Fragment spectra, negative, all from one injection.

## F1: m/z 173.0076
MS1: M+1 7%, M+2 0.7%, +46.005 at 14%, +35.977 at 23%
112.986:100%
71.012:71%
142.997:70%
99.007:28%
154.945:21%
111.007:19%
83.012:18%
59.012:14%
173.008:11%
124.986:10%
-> Level 2: Dehydroascorbic acid | C6H6O6 | [M-H]- | C1(=O)C(=O)C(=O)OC1C(O)CO. Compound class: Lactones. RT 405 s. Collision energy 30.
Annotated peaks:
m/z 59.012 C2H3O2- acetate or sugar cross-ring ion
m/z 71.012 C3H3O2-
m/z 83.012 C4H3O2-
m/z 99.007 C4H3O3-
m/z 111.007 C5H3O3-
m/z 112.986 C4HO4- (*C1OC(=O)C(=O)C1=O)
m/z 142.997 C5H3O5-
m/z 173.008 C6H5O6- (precursor)

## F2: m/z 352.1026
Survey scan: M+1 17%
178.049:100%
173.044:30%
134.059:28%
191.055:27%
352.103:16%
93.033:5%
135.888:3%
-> Ion formula C16H18NO8-; adduct and structure open. Class: Organooxygen compounds. RT 411 s. Collision energy 30.
Annotated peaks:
m/z 93.033 C6H5O-
m/z 134.059 C8H8NO-
m/z 173.044 C7H9O5-
m/z 178.049 C9H8NO3-
m/z 191.055 C7H11O6-
m/z 352.103 C16H18NO8- (precursor)

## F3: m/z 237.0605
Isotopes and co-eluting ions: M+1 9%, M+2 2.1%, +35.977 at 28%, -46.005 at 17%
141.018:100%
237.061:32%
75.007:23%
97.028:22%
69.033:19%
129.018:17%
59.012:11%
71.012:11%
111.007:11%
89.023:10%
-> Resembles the [M-H]- spectrum of Glucoheptonic acid (O=C(O)C(O)C(O)C(O)C(O)C(O)CO, m/z 225.0616); the precursor differs by +C. That gives C8H14O8 ([M-H]-). The scaffold is a hypothesis. RT 422 s. Collision energy 30.
Annotated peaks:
m/z 59.012 C2H3O2-
m/z 69.033 C4H5O-
m/z 71.012 C3H3O2-
m/z 75.007 C2H3O3-
m/z 89.023 C3H5O3-
m/z 97.028 C5H5O2-
m/z 111.007 C5H3O3-
m/z 129.018 C5H5O4-
m/z 141.018 C6H5O4-
m/z 237.061 C8H13O8- (precursor)

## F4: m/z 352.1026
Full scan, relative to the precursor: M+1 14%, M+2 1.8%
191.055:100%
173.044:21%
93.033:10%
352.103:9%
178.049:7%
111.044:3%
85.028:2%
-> Likely formula C16H19NO8 ([M-H]-, ion C16H18NO8-). Class: Organooxygen compounds. RT 433 s. Collision energy 30.
Annotated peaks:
m/z 93.033 C6H5O-
m/z 173.044 C7H9O5-
m/z 178.049 C9H8NO3-
m/z 191.055 C7H11O6-
m/z 352.103 C16H18NO8- (precursor)
Possible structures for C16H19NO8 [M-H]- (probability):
Nc1cc(C=CC(=O)OC2CC(O)(C(=O)O)CC(O)C2O)ccc1O (0.09)
Nc1ccc(C=CC(=O)OC2C(O)CC(O)(C(=O)O)CC2O)cc1O (0.06)
Nc1cc(C=CC(=O)OC2C(O)CC(O)(C(=O)O)CC2O)ccc1O (0.05)
Nc1ccc(C=CC(=O)OC2CC(O)(C(=O)O)CC(O)C2O)cc1O (0.05)
something else (0.75)

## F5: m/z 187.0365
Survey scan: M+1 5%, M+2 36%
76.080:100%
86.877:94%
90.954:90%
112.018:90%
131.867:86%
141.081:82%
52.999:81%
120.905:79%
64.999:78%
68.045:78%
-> No annotation. RT 431 s. Collision energy 30.

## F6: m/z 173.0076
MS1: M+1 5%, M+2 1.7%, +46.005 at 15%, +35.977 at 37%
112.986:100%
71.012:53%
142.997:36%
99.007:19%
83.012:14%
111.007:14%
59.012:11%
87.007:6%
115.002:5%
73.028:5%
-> C6H6O6, seen as [M-H]-. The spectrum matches Dehydroascorbic acid, O=C1OC(C(O)CO)C(=O)C1=O (MSI level 2). Belongs to Lactones. RT 416 s. Collision energy 30.
Annotated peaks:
m/z 59.012 C2H3O2- acetate or sugar cross-ring ion
m/z 71.012 C3H3O2-
m/z 73.028 C3H5O2-
m/z 83.012 C4H3O2-
m/z 87.007 C3H3O3-
m/z 99.007 C4H3O3-
m/z 111.007 C5H3O3-
m/z 112.986 C4HO4- (*C1OC(=O)C(=O)C1=O)
m/z 115.002 C4H3O4-
m/z 142.997 C5H3O5-

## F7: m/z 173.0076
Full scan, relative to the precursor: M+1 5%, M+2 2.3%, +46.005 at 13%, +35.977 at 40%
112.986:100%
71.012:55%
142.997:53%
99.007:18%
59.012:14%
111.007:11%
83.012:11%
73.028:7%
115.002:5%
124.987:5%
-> Putatively Dehydroascorbic acid (C6H6O6, [M-H]-): O=C1OC(C(O)CO)C(=O)C1=O Stereochemistry is not determined. Class: Lactones. RT 419 s. Collision energy 30.
Annotated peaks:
m/z 59.012 C2H3O2- acetate or sugar cross-ring ion
m/z 71.012 C3H3O2-
m/z 73.028 C3H5O2-
m/z 83.012 C4H3O2-
m/z 99.007 C4H3O3-
m/z 111.007 C5H3O3-
m/z 112.986 C4HO4- (*C1OC(=O)C(=O)C1=O)
m/z 115.002 C4H3O4-
m/z 142.997 C5H3O5-

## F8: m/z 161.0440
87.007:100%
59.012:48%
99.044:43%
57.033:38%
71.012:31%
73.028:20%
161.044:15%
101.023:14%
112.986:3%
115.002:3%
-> Ion formula C6H9O5-; adduct and structure open. RT 420 s. Collision energy 30.
Annotated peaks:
m/z 57.033 C3H5O-
m/z 59.012 C2H3O2-
m/z 71.012 C3H3O2-
m/z 73.028 C3H5O2-
m/z 87.007 C3H3O3-
m/z 99.044 C5H7O2-
m/z 101.023 C4H5O3-
m/z 161.044 C6H9O5- (precursor)

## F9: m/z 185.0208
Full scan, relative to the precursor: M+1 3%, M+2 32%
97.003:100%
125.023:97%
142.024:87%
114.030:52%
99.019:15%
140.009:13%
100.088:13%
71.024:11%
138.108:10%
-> Unknown. RT 404 s. Collision energy 30.

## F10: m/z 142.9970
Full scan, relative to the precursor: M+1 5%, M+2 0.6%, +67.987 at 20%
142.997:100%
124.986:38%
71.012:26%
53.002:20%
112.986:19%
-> Ion formula C5H3O5-; adduct and structure open. RT 437 s. Collision energy 30.
Annotated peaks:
m/z 53.002 C3HO-
m/z 71.012 C3H3O2-
m/z 112.986 C4HO4-
m/z 142.997 C5H3O5- (precursor)

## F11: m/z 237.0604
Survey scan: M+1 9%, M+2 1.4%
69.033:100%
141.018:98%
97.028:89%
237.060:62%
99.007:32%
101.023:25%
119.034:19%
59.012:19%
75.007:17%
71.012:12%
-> Likely formula C8H14O8 ([M-H]-, ion C8H13O8-). RT 427 s. Collision energy 30.
Annotated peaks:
m/z 59.012 C2H3O2-
m/z 69.033 C4H5O-
m/z 71.012 C3H3O2-
m/z 75.007 C2H3O3-
m/z 97.028 C5H5O2-
m/z 99.007 C4H3O3-
m/z 101.023 C4H5O3-
m/z 119.034 C4H7O4-
m/z 141.018 C6H5O4-
m/z 237.060 C8H13O8- (precursor)
Possible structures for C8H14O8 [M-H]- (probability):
O=C1OC(C(O)C(O)C(O)CO)C(O)C1O (0.12)
O=C(O)C(=O)CC(O)C(O)C(O)C(O)CO (0.05)
1,2,3,6,7,8-hexahydroxyoctane-4,5-dione, O=C(C(=O)C(O)C(O)CO)C(O)C(O)CO (0.05)
O=C(O)CC(C(=O)O)C(O)C(O)C(O)CO (in silico) (0.04)
something else (0.74)

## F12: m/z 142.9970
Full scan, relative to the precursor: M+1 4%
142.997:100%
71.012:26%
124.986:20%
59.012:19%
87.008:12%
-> Ion formula C5H3O5-; adduct and structure open. RT 407 s. Collision energy 30.
Annotated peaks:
m/z 59.012 C2H3O2-
m/z 71.012 C3H3O2-
m/z 87.008 C3H3O3-
m/z 142.997 C5H3O5- (precursor)

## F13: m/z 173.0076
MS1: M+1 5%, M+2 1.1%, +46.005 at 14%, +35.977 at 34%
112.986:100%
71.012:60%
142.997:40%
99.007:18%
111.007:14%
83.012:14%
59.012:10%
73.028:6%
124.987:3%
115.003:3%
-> Level 2: Dehydroascorbic acid | C6H6O6 | [M-H]- | O=C1OC(C(O)CO)C(=O)C1=O No standard was run, so an isomer is possible. Class: Lactones. RT 409 s. Collision energy 30.
Annotated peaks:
m/z 59.012 C2H3O2- acetate or sugar cross-ring ion
m/z 71.012 C3H3O2-
m/z 73.028 C3H5O2-
m/z 83.012 C4H3O2-
m/z 99.007 C4H3O3-
m/z 111.007 C5H3O3-
m/z 112.986 C4HO4- (*C1OC(=O)C(=O)C1=O)
m/z 115.003 C4H3O4-
m/z 142.997 C5H3O5-

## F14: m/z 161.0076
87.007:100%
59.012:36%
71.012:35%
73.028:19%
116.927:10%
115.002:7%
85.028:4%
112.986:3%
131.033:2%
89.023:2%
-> Ion formula C5H5O6-; adduct and structure open. RT 400 s. Collision energy 30.
Annotated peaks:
m/z 59.012 C2H3O2-
m/z 71.012 C3H3O2-
m/z 73.028 C3H5O2-
m/z 87.007 C3H3O3-
m/z 115.002 C4H3O4-

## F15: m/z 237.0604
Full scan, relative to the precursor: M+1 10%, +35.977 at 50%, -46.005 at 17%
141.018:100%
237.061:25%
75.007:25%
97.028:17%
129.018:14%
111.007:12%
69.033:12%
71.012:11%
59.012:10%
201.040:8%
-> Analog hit: Glucoheptonic acid | O=C(O)C(O)C(O)C(O)C(O)C(O)CO | [M-H]- | delta +12.0000 | +C. So [M-H]- of C8H14O8. The scaffold is a hypothesis. RT 401 s. Collision energy 30.
Annotated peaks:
m/z 59.012 C2H3O2-
m/z 69.033 C4H5O-
m/z 71.012 C3H3O2-
m/z 75.007 C2H3O3-
m/z 97.028 C5H5O2-
m/z 111.007 C5H3O3-
m/z 129.018 C5H5O4-
m/z 141.018 C6H5O4-
m/z 201.040 C8H9O6-
m/z 237.061 C8H13O8- (precursor)

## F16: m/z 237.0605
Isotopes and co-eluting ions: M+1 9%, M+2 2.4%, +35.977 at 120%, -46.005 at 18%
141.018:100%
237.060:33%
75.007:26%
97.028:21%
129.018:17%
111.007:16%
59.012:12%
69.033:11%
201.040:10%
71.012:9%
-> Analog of Glucoheptonic acid (O=C(O)C(O)C(O)C(O)C(O)C(O)CO); mass difference +12.0000, +C. Formula C8H14O8, [M-H]-. Treat the relationship as a lead only. RT 418 s. Collision energy 30.
Annotated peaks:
m/z 59.012 C2H3O2-
m/z 69.033 C4H5O-
m/z 71.012 C3H3O2-
m/z 75.007 C2H3O3-
m/z 97.028 C5H5O2-
m/z 111.007 C5H3O3-
m/z 129.018 C5H5O4-
m/z 141.018 C6H5O4-
m/z 201.040 C8H9O6-
m/z 237.060 C8H13O8- (precursor)

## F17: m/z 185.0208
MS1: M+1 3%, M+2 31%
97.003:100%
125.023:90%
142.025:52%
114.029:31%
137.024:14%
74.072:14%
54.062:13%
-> Unassigned. RT 408 s. Collision energy 30.

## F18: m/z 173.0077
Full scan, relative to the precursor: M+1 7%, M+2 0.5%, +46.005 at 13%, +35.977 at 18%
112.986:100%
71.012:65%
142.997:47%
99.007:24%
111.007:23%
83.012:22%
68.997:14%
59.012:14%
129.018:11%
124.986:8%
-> Level 2: Dehydroascorbic acid | C6H6O6 | [M-H]- | O=C1C(=O)OC(C(O)CO)C1=O. (Lactones). RT 402 s. Collision energy 30.
Annotated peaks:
m/z 59.012 C2H3O2- acetate or sugar cross-ring ion
m/z 68.997 C3HO2-
m/z 71.012 C3H3O2-
m/z 83.012 C4H3O2-
m/z 99.007 C4H3O3-
m/z 111.007 C5H3O3-
m/z 112.986 C4HO4- (*C1OC(=O)C(=O)C1=O)
m/z 129.018 C5H5O4-
m/z 142.997 C5H3O5-

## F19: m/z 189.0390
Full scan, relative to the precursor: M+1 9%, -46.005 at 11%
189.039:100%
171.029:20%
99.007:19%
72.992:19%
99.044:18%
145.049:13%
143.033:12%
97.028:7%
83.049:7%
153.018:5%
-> Ion formula C7H9O6-; adduct and structure open. RT 437 s. Collision energy 30.
Annotated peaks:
m/z 72.992 C2HO3-
m/z 83.049 C5H7O-
m/z 97.028 C5H5O2-
m/z 99.007 C4H3O3-
m/z 99.044 C5H7O2-
m/z 143.033 C6H7O4-
m/z 145.049 C6H9O4-
m/z 153.018 C7H5O4-
m/z 171.029 C7H7O5-
m/z 189.039 C7H9O6- (precursor)

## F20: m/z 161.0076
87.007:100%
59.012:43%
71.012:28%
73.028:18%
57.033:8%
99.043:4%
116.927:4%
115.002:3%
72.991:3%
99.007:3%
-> Ion formula C5H5O6-; adduct and structure open. RT 408 s. Collision energy 30.
Annotated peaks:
m/z 59.012 C2H3O2-
m/z 71.012 C3H3O2-
m/z 73.028 C3H5O2-
m/z 87.007 C3H3O3-

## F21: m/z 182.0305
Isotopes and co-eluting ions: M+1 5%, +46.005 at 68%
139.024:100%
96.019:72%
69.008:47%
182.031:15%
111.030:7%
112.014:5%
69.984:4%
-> Likely formula C5H5N5O3 ([M-H]-, ion C5H4N5O3-). RT 407 s. Collision energy 30.
Annotated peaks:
m/z 69.008 C2HN2O-
m/z 96.019 C3H2N3O-
m/z 112.014 C3H2N3O2-
m/z 139.024 C4H3N4O2-
m/z 182.031 C5H4N5O3- (precursor)
Possible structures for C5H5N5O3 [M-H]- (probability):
Spiroiminodihydantoin, NC1=NC2(NC(=O)NC2=O)C(=O)N1 (0.21)
5-amino-3,7-dihydropurine-2,6,8-trione, NC12NC(=O)N=C1NC(=O)NC2=O (0.09)
2-amino-4-hydroxy-1,9-dihydropurine-6,8-dione, NC1=NC2(O)NC(=O)N=C2C(=O)N1 (0.06)
something else (0.64)

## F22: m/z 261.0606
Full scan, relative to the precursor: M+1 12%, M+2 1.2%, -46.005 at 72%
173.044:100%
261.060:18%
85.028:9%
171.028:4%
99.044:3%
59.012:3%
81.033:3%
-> Ion formula C10H13O8-; adduct and structure open. This ion alone may not settle the call. RT 437 s. Collision energy 30.
Annotated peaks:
m/z 85.028 C4H5O2-
m/z 173.044 C7H9O5-
m/z 261.060 C10H13O8- (precursor)

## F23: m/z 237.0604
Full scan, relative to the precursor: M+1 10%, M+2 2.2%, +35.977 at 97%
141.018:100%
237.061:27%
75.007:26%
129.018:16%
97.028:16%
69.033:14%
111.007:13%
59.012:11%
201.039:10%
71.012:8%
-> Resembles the [M-H]- spectrum of Glucoheptonic acid (O=C(O)C(O)C(O)C(O)C(O)C(O)CO, m/z 225.0616); the precursor differs by +C. So [M-H]- of C8H14O8. The link is tentative. RT 415 s. Collision energy 30.
Annotated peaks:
m/z 59.012 C2H3O2-
m/z 69.033 C4H5O-
m/z 71.012 C3H3O2-
m/z 75.007 C2H3O3-
m/z 97.028 C5H5O2-
m/z 111.007 C5H3O3-
m/z 129.018 C5H5O4-
m/z 141.018 C6H5O4-
m/z 201.039 C8H9O6-
m/z 237.061 C8H13O8- (precursor)

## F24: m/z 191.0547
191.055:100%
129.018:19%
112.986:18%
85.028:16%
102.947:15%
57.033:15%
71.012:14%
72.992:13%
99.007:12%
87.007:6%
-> Ion formula C7H11O6-; adduct and structure open. RT 439 s. Collision energy 30.
Annotated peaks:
m/z 57.033 C3H5O-
m/z 71.012 C3H3O2-
m/z 72.992 C2HO3-
m/z 85.028 C4H5O2-
m/z 87.007 C3H3O3-
m/z 99.007 C4H3O3-
m/z 112.986 C4HO4-
m/z 129.018 C5H5O4-
m/z 191.055 C7H11O6- (precursor)

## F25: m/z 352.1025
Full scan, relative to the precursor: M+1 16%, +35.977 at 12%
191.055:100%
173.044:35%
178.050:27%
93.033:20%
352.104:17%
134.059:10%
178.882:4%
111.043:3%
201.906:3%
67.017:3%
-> Ion formula C16H18NO8-; adduct and structure open. Class: Organooxygen compounds. RT 418 s. Collision energy 30.
Annotated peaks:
m/z 93.033 C6H5O-
m/z 134.059 C8H8NO-
m/z 173.044 C7H9O5-
m/z 178.050 C9H8NO3-
m/z 191.055 C7H11O6-
m/z 352.104 C16H18NO8- (precursor)

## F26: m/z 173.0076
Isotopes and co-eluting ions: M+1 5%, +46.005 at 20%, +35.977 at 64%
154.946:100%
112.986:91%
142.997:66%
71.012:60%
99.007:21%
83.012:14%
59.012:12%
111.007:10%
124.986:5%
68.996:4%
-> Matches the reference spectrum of Dehydroascorbic acid. Formula C6H6O6, ion [M-H]-, structure O=C1OC(C(O)CO)C(=O)C1=O. Regioisomers cannot be ruled out by MS2. Compound class: Organoheterocyclic compounds > Lactones. RT 412 s. Collision energy 30.
Annotated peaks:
m/z 59.012 C2H3O2- acetate or sugar cross-ring ion
m/z 68.996 C3HO2-
m/z 71.012 C3H3O2-
m/z 83.012 C4H3O2-
m/z 99.007 C4H3O3-
m/z 111.007 C5H3O3-
m/z 112.986 C4HO4- (*C1OC(=O)C(=O)C1=O)
m/z 142.997 C5H3O5-

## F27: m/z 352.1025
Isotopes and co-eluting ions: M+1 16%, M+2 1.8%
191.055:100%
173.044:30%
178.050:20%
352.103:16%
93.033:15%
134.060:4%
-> Likely formula C16H19NO8 ([M-H]-, ion C16H18NO8-). Class: Organooxygen compounds. RT 422 s. Collision energy 30.
Annotated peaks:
m/z 93.033 C6H5O-
m/z 134.060 C8H8NO-
m/z 173.044 C7H9O5-
m/z 178.050 C9H8NO3-
m/z 191.055 C7H11O6-
m/z 352.103 C16H18NO8- (precursor)
Possible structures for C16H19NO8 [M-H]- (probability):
Nc1cc(C=CC(=O)OC2CC(O)(C(=O)O)CC(O)C2O)ccc1O (0.09)
Nc1ccc(C=CC(=O)OC2C(O)CC(O)(C(=O)O)CC2O)cc1O (0.06)
Nc1cc(C=CC(=O)OC2C(O)CC(O)(C(=O)O)CC2O)ccc1O (0.05)
Nc1ccc(C=CC(=O)OC2CC(O)(C(=O)O)CC(O)C2O)cc1O (0.05)
something else (0.75)

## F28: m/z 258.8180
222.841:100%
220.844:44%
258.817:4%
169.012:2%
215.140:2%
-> No annotation. RT 415 s. Collision energy 30.

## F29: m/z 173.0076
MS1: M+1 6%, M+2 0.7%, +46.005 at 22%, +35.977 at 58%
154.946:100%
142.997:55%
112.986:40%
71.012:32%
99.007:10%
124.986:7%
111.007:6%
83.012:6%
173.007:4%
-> C6H6O6, seen as [M-H]-. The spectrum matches Dehydroascorbic acid, O=C1OC(C(O)CO)C(=O)C1=O (MSI level 2). (Organoheterocyclic compounds > Lactones). RT 438 s. Collision energy 30.
Annotated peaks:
m/z 71.012 C3H3O2-
m/z 83.012 C4H3O2-
m/z 99.007 C4H3O3-
m/z 111.007 C5H3O3-
m/z 112.986 C4HO4- (*C1OC(=O)C(=O)C1=O)
m/z 142.997 C5H3O5-
m/z 173.007 C6H5O6- (precursor)

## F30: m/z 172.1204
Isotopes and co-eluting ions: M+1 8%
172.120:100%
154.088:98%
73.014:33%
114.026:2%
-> No confident match or formula. RT 420 s. Collision energy 30.

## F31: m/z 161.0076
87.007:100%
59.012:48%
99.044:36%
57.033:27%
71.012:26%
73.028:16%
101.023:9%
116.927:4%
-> Ion formula C5H5O6-; adduct and structure open. RT 419 s. Collision energy 30.
Annotated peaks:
m/z 59.012 C2H3O2-
m/z 71.012 C3H3O2-
m/z 73.028 C3H5O2-
m/z 87.007 C3H3O3-

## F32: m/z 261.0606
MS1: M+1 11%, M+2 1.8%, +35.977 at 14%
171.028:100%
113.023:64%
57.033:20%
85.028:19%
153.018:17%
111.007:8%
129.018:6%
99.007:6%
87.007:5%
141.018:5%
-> Likely formula C10H14O8 ([M-H]-, ion C10H13O8-). RT 420 s. Collision energy 30.
Annotated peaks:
m/z 57.033 C3H5O-
m/z 85.028 C4H5O2-
m/z 87.007 C3H3O3-
m/z 99.007 C4H3O3-
m/z 111.007 C5H3O3-
m/z 113.023 C5H5O3-
m/z 129.018 C5H5O4-
m/z 141.018 C6H5O4-
m/z 153.018 C7H5O4-
m/z 171.028 C7H7O5-

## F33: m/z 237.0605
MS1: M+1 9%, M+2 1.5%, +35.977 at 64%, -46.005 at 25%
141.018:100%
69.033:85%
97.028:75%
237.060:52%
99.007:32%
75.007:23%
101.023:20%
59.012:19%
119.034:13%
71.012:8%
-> Ion formula C8H13O8-; adduct and structure open. RT 433 s. Collision energy 30.
Annotated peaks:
m/z 59.012 C2H3O2-
m/z 69.033 C4H5O-
m/z 71.012 C3H3O2-
m/z 75.007 C2H3O3-
m/z 97.028 C5H5O2-
m/z 99.007 C4H3O3-
m/z 101.023 C4H5O3-
m/z 119.034 C4H7O4-
m/z 141.018 C6H5O4-
m/z 237.060 C8H13O8- (precursor)

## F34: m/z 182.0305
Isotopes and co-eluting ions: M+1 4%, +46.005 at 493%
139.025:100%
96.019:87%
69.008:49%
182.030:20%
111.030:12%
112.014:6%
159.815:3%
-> Likely formula C5H5N5O3 ([M-H]-, ion C5H4N5O3-). RT 401 s. Collision energy 30.
Annotated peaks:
m/z 69.008 C2HN2O-
m/z 96.019 C3H2N3O-
m/z 112.014 C3H2N3O2-
m/z 139.025 C4H3N4O2-
m/z 182.030 C5H4N5O3- (precursor)
Possible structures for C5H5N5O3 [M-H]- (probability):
Spiroiminodihydantoin, NC1=NC2(NC(=O)NC2=O)C(=O)N1 (0.21)
5-amino-3,7-dihydropurine-2,6,8-trione, NC12NC(=O)N=C1NC(=O)NC2=O (0.09)
2-amino-4-hydroxy-1,9-dihydropurine-6,8-dione, NC1=NC2(O)NC(=O)N=C2C(=O)N1 (0.06)
something else (0.64)

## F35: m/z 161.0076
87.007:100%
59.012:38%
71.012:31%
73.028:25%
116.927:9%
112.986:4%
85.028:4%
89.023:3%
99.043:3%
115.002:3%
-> Ion formula C5H5O6-; adduct and structure open. RT 404 s. Collision energy 30.
Annotated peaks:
m/z 59.012 C2H3O2-
m/z 71.012 C3H3O2-
m/z 73.028 C3H5O2-
m/z 87.007 C3H3O3-

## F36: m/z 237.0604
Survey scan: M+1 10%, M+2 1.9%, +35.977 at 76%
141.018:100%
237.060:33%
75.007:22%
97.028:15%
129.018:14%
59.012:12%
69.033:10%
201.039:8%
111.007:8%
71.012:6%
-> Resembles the [M-H]- spectrum of Glucoheptonic acid (O=C(O)C(O)C(O)C(O)C(O)C(O)CO, m/z 225.0616); the precursor differs by +C. That gives C8H14O8 ([M-H]-). Treat the relationship as a lead only. RT 412 s. Collision energy 30.
Annotated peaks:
m/z 59.012 C2H3O2-
m/z 69.033 C4H5O-
m/z 71.012 C3H3O2-
m/z 75.007 C2H3O3-
m/z 97.028 C5H5O2-
m/z 111.007 C5H3O3-
m/z 129.018 C5H5O4-
m/z 141.018 C6H5O4-
m/z 201.039 C8H9O6-
m/z 237.060 C8H13O8- (precursor)

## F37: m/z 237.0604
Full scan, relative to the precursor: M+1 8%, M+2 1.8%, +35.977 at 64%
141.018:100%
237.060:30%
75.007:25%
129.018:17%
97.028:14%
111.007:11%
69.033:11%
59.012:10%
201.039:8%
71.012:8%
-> Level 3: related to the [M-H]- ion of Glucoheptonic acid, O=C(O)C(O)C(O)C(O)C(O)C(O)CO, with +C (+12.0000 Da). Likely C8H14O8, observed as [M-H]-. The link is tentative. RT 408 s. Collision energy 30.
Annotated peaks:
m/z 59.012 C2H3O2-
m/z 69.033 C4H5O-
m/z 71.012 C3H3O2-
m/z 75.007 C2H3O3-
m/z 97.028 C5H5O2-
m/z 111.007 C5H3O3-
m/z 129.018 C5H5O4-
m/z 141.018 C6H5O4-
m/z 201.039 C8H9O6-
m/z 237.060 C8H13O8- (precursor)

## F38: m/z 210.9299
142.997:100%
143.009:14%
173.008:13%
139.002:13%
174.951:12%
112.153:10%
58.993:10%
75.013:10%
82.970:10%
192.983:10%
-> Not annotated. RT 411 s. Collision energy 30.

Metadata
Organism or sample type: Homo sapiens
Mass spectrometer: Thermo Q Exactive Plus Orbitrap
Time: time point 5
Material: jejunum lumen supernatant
Method: HILIC, negative mode
This injection: factor: Time point 5
Project: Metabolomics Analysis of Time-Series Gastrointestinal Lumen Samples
